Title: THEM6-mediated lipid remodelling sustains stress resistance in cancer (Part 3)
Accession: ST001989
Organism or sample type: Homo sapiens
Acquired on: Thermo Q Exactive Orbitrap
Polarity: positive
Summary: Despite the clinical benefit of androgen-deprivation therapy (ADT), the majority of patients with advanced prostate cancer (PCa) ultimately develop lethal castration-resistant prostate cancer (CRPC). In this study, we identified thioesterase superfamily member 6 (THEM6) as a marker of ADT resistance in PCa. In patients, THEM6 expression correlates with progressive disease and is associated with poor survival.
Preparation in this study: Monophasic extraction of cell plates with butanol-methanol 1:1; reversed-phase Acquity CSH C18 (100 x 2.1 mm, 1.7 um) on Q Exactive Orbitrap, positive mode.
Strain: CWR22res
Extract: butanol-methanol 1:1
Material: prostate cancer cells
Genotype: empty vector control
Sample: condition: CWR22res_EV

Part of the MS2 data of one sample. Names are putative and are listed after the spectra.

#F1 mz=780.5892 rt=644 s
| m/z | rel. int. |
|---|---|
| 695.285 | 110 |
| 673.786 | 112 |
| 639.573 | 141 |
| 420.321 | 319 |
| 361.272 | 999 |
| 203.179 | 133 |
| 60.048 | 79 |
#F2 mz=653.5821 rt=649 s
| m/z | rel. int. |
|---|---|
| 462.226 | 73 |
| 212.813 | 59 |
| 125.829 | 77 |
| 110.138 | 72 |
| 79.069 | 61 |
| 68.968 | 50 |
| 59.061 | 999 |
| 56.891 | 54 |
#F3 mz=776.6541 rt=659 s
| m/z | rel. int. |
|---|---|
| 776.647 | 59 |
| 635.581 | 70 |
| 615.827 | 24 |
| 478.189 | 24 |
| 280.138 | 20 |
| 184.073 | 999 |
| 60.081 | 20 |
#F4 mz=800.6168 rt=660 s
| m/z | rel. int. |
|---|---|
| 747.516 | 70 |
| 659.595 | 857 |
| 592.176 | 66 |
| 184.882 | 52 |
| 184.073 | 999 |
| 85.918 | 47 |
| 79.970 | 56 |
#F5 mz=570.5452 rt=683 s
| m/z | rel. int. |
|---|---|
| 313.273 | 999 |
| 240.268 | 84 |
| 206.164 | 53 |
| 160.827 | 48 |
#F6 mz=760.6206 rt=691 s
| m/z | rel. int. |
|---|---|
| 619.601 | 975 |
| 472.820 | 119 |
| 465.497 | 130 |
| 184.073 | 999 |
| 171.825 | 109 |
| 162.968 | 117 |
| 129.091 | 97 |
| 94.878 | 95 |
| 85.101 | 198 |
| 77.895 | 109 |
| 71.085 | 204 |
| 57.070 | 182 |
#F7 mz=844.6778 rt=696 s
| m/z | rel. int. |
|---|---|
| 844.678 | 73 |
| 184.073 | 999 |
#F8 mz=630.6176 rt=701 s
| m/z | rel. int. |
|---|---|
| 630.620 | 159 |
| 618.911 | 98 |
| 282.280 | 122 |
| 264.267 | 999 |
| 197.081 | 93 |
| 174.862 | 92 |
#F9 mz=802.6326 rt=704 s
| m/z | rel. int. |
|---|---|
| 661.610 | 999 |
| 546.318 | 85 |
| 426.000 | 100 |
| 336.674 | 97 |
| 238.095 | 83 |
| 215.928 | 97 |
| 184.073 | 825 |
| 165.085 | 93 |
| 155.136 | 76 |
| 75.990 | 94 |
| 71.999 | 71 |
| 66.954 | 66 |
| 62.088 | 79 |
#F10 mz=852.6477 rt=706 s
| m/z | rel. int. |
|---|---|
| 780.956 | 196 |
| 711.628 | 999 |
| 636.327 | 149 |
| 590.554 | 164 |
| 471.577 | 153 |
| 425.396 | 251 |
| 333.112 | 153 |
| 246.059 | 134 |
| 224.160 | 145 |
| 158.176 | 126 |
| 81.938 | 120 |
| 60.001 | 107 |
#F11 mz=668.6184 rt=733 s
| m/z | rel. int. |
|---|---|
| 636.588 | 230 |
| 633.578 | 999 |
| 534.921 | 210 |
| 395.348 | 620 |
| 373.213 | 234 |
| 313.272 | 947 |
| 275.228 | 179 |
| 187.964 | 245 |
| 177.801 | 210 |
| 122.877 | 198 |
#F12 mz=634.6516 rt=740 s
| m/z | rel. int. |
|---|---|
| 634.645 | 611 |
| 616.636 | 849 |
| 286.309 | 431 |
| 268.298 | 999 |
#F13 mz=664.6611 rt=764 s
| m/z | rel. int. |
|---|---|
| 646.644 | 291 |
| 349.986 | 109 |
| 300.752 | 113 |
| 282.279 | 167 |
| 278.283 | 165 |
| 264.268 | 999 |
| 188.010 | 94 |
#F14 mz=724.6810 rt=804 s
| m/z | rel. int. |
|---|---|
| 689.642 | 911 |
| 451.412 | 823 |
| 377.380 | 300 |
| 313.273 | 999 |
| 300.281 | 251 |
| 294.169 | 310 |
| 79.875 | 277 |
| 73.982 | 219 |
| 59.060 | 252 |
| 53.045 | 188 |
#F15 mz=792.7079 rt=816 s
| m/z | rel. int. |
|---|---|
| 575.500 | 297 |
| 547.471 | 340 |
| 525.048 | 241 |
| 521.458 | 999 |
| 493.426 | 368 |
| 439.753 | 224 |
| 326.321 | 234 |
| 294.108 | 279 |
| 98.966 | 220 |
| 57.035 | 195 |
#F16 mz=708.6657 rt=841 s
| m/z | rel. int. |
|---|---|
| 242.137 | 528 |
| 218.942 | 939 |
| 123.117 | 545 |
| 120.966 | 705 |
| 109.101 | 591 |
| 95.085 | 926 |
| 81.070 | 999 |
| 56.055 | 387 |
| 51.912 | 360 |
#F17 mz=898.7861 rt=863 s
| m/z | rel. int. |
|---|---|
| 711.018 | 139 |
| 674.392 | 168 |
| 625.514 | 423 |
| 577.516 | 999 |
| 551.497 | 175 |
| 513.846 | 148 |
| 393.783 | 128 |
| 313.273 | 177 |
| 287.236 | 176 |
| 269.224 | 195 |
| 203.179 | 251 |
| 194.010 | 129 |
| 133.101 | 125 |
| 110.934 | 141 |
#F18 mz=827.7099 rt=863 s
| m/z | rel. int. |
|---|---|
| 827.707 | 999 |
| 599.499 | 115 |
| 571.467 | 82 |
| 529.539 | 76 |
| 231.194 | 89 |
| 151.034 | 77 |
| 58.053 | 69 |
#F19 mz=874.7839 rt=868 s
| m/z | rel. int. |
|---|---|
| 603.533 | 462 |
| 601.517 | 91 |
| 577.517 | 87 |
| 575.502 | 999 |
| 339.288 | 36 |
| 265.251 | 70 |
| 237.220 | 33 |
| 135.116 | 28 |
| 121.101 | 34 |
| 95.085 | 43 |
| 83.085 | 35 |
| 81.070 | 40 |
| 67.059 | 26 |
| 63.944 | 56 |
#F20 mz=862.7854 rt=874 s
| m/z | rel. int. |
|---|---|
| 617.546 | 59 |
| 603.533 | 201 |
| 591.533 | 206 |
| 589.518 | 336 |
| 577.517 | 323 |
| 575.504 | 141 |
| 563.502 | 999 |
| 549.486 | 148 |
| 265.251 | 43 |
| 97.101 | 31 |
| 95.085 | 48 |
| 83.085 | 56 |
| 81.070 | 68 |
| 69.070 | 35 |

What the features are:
F1 (780.5892): Ion C45H83NO7P+, likely [M+H]+ of C45H82NO7P; structure open. Class: Glycerophospholipids.
Fragment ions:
- 203.179 = C15H23+
- 361.272 = C23H37O3+
- 420.321 = C22H47NO4P+
F2 (653.5821): The ion is C39H77N2O5+. Another ion of the same compound would help confirm this.
Fragment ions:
- 59.061 = C2H7N2+
F3 (776.6541): [M+H]+ of PC O-36:0, C44H90NO7P (rule-based lipid annotation).
Fragment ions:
- 184.073 = C5H15NO4P+
- 776.647 = precursor
F4 (800.6168): The ion is C45H87NO8P+. Class: Glycerophospholipids.
Fragment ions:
- 184.073 = C5H15NO4P+
- 659.595 = C43H79O4+ (loss of C2H8NO4P)
F5 (570.5452): The ion is C35H72NO4+. Class: Glycerolipids.
Fragment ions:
- 240.268 = C16H34N+
- 313.273 = C19H37O3+
F6 (760.6206): The ion is C43H87NO7P+. Class: Glycerophospholipids.
Fragment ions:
- 57.070 = C4H9+
- 71.085 = C5H11+
- 85.101 = C6H13+
- 129.091 = C7H13O2+
- 184.073 = C5H15NO4P+
- 619.601 = C41H79O3+ (loss of C2H8NO4P)
F7 (844.6778): Lipid: PC 40:1 (C48H94NO8P, [M+H]+).
Fragment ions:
- 184.073 = C5H15NO4P+
- 844.678 = precursor
F8 (630.6176): Tentative composition C42H80NO2+. Class: Sphingolipids.
Fragment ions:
- 264.267 = C18H34N+
- 630.620 = precursor
F9 (802.6326): The ion is C45H89NO8P+. Class: Glycerophospholipids.
Fragment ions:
- 184.073 = C5H15NO4P+
- 661.610 = C43H81O4+ (loss of C2H8NO4P)
F10 (852.6477): phosphatidylethanolamine; PE 44:4; C49H90NO8P; [M+H]+. Only the total of carbons and double bonds is known.
Fragment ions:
- 425.396 = C27H53O3+
- 711.628 = C47H83O4+ (loss of C2H8NO4P)
F11 (668.6184): The ion is C41H82NO5+. Class: Glycerolipids.
Fragment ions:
- 313.272 = C19H37O3+
- 633.578 = C41H77O4+ (loss of H2O + NH3)
- 636.588 = C40H78NO4+ (loss of CH4O)
F12 (634.6516): Ion C42H84NO2+, likely [M+H]+ of C42H83NO2; structure open.
Fragment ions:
- 268.298 = C18H38N+
- 286.309 = C18H40NO+
- 616.636 = C42H82NO+ (loss of H2O)
- 634.645 = precursor
Candidates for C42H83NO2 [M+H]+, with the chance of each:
- N-[(2S,3R)-3-hydroxyoctadecan-2-yl]tetracos-15-enamide, CCCCCCCCC=CCCCCCCCCCCCCCC(=O)NC(C)C(O)CCCCCCCCCCCCCCC 30%
- CCCCCCCCC=CCCCCCCCCCCCCCC(=O)NCCCCCCCCCCCCCCCCCCO (in silico) 3%
- something else 67%
F13 (664.6611): Level 3: Cer 18:1;O2/25:0 | C43H85NO3 | [M+H]+.
Fragment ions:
- 264.268 = C18H34N+
- 278.283 = C19H36N+
- 282.279 = C18H36NO+
F14 (724.6810): The ion is C45H90NO5+. Class: Glycerolipids.
Fragment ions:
- 300.281 = C22H36+•
- 313.273 = C19H37O3+
- 451.412 = C29H55O3+
- 689.642 = C45H85O4+ (loss of H2O + NH3)
F15 (792.7079): Level 3: TG 46:2 | C49H90O6 | [M+NH4]+. Sum composition; the individual chains are not resolved.
Fragment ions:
- 547.471 = C35H63O4+
- 575.500 = C37H67O4+
F16 (708.6657): The ion is C48H86NO2+.
Fragment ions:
- 81.070 = C6H9+
- 95.085 = C7H11+
- 109.101 = C8H13+
- 123.117 = C9H15+
F17 (898.7861): Ion C57H104NO6+, likely [M+NH4]+ of C57H100O6; structure open. Class: Glycerolipids.
Fragment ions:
- 133.101 = C10H13+
- 203.179 = C15H23+
- 269.224 = C20H29+
- 287.236 = C20H31O+
- 313.273 = C19H37O3+
- 577.516 = C37H69O4+
F18 (827.7099): Tentative composition C51H96NaO6+.
Fragment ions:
- 231.194 = C13H27O3+
- 571.467 = C35H64NaO4+
- 599.499 = C37H68NaO4+
- 827.707 = precursor
F19 (874.7839): triacylglycerol; TG 52:3; C55H100O6; [M+NH4]+.
Fragment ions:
- 81.070 = C6H9+
- 95.085 = C7H11+
- 265.251 = C18H33O+
- 575.502 = C37H67O4+
- 577.517 = C37H69O4+
- 601.517 = C39H69O4+
- 603.533 = C39H71O4+
F20 (862.7854): Level 3: TG 51:2 | C54H100O6 | [M+NH4]+.
Fragment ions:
- 81.070 = C6H9+
- 83.085 = C6H11+
- 95.085 = C7H11+
- 265.251 = C18H33O+
- 549.486 = C35H65O4+
- 563.502 = C36H67O4+
- 575.504 = C37H67O4+
- 577.517 = C37H69O4+
- 589.518 = C38H69O4+
- 591.533 = C38H71O4+
- 603.533 = C39H71O4+
- 617.546 = C40H73O4+
